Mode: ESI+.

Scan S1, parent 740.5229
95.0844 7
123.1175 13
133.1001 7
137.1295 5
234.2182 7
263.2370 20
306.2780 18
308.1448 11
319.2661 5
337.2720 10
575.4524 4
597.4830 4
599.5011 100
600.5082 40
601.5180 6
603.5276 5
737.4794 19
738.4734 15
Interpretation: Level 3: PE 36:4 | C41H74NO8P | [M+H]+. Retention 9.5 min.
Peak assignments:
  m/z 601.5180 C39H69O4+
  m/z 600.5082 C35H71NO4P+
  m/z 599.5011 C39H67O4+
  m/z 337.2720 C21H37O3+
  m/z 308.1448 C23H18N+
  m/z 306.2780 C20H36NO+
  m/z 263.2370 C18H31O+
  m/z 133.1001 C10H13+
  m/z 123.1175 C9H15+
  m/z 95.0844 C7H11+

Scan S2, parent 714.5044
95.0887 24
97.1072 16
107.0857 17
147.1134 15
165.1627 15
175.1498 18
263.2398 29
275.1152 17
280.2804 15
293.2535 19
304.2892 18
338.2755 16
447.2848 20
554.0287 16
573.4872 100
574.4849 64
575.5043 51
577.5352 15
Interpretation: Lipid: PE 34:3 (C39H72NO8P, [M+H]+). Retention 9.9 min.
Peak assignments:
  m/z 575.5043 C37H67O4+
  m/z 574.4849 C36H64NO4+
  m/z 573.4872 C37H65O4+
  m/z 447.2848 C23H44O6P+
  m/z 165.1627 C12H21+
  m/z 107.0857 C8H11+

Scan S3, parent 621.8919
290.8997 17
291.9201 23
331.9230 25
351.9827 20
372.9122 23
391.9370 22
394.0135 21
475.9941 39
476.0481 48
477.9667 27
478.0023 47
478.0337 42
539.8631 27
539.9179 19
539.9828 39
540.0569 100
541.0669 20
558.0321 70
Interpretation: Unknown. Retention 10.4 min.

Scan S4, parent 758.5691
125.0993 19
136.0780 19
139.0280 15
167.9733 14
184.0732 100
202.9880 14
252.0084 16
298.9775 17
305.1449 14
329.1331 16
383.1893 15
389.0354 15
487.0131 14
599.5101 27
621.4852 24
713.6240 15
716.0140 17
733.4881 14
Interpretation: Fragments are those of a phosphatidylcholine. Mass fits PC 34:2, C42H80NO8P, as [M+H]+. Retention 11.9 min.
Peak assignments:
  m/z 184.0732 C5H15NO4P+

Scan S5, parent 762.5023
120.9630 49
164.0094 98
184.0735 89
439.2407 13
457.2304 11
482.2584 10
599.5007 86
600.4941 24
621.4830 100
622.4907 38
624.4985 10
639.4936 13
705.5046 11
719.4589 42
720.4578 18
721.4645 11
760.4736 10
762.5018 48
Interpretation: Composition C41H74NNaO8P+; not identified further. (p = 0.95). Retention 12.2 min.
Peak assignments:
  m/z 762.5018 C41H74NNaO8P+ (precursor)
  m/z 720.4578 C38H68NNaO8P+ (C3H6 lost)
  m/z 719.4589 C39H69NaO8P+ (C2H5N lost)
  m/z 621.4830 C39H66NaO4+
  m/z 457.2304 C21H39NaO7P+
  m/z 439.2407 C18H41NaO8P+

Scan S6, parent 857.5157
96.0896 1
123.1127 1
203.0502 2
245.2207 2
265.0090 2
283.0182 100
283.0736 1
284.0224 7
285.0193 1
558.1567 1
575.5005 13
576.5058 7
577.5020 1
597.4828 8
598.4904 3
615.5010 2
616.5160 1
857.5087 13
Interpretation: C43H79NaO13P+; most likely C43H79O13P as [M+Na]+. No structure assigned. Class: Glycerophospholipids. (p = 0.99). Retention 12.2 min.
Peak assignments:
  m/z 857.5087 C43H79NaO13P+ (precursor)
  m/z 283.0182 C6H13NaO9P+

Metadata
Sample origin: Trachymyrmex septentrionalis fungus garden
Instrument: maXis
Preparation in this study: Fungus gardens extracted with dichloromethane:methanol 2:1; UltiMate 3000 UPLC, Kinetex C18 1.7 um 50x2.1 mm column, maXis Q-TOF, ESI positive.
Latitude and longitude as deposited: 33.08 N, 81.77 W
Material: fungus garden
Extract: dichloromethane-methanol 2:1
Method: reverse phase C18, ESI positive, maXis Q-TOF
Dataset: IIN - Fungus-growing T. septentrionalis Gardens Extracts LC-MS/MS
Tags: Trachymyrmex septentrionalis, Fungus-growing ants
